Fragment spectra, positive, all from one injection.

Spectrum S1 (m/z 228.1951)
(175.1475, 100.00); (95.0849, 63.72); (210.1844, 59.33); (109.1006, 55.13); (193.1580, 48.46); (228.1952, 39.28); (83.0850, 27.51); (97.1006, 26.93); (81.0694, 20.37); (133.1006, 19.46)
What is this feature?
Composition C13H26NO2+; not identified further. Likely class: Fatty Acyls. RT 10.9 min.
Peak formulas, by exact mass: 228.1952 = C13H26NO2+ (precursor) | 210.1844 = C13H24NO+ loss of H2O | 193.1580 = C13H21O+ loss of H2O + NH3 | 175.1475 = C13H19+ loss of 2 H2O + NH3 | 133.1006 = C10H13+ loss of C3H13NO2 | 109.1006 = C8H13+ loss of C5H13NO2 | 97.1006 = C7H13+ loss of C6H13NO2 | 95.0849 = C7H11+ loss of C6H15NO2 | 83.0850 = C6H11+ loss of C7H15NO2 | 81.0694 = C6H9+ loss of C7H17NO2

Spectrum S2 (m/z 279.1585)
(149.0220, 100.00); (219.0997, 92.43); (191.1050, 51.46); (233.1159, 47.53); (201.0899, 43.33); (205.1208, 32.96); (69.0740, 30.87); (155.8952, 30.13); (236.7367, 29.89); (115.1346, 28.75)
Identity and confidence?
Composition C16H23O4+; not identified further. RT 9.2 min.
Peak formulas, by exact mass: 233.1159 = C14H17O3+ loss of C2H6O | 219.0997 = C13H15O3+ loss of C3H8O | 205.1208 = C13H17O2+ loss of C3H6O2 | 201.0899 = C13H13O2+ loss of C3H10O2 | 191.1050 = C12H15O2+ loss of C4H8O2 | 149.0220 = C8H5O3+ loss of C8H18O

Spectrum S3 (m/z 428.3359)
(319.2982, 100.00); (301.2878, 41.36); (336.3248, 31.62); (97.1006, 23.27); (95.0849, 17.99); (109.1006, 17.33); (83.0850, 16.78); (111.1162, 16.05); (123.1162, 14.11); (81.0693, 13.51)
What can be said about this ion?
Composition C24H46NO5+; not identified further. RT 10.3 min.
Peak formulas, by exact mass: 336.3248 = C22H42NO+ loss of C2H4O4 | 319.2982 = C22H39O+ loss of C2H7NO4 | 301.2878 = C22H37+ loss of C2H9NO5 | 123.1162 = C9H15+ | 111.1162 = C8H15+ | 109.1006 = C8H13+ | 97.1006 = C7H13+ | 95.0849 = C7H11+ | 83.0850 = C6H11+ | 81.0693 = C6H9+

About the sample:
MS platform: Q Exactive
Study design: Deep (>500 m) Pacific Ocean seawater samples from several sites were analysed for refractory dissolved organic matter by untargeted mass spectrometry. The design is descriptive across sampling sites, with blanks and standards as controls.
Run type: blank
Dataset: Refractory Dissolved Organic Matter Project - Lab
Tags: dissolved organic matter
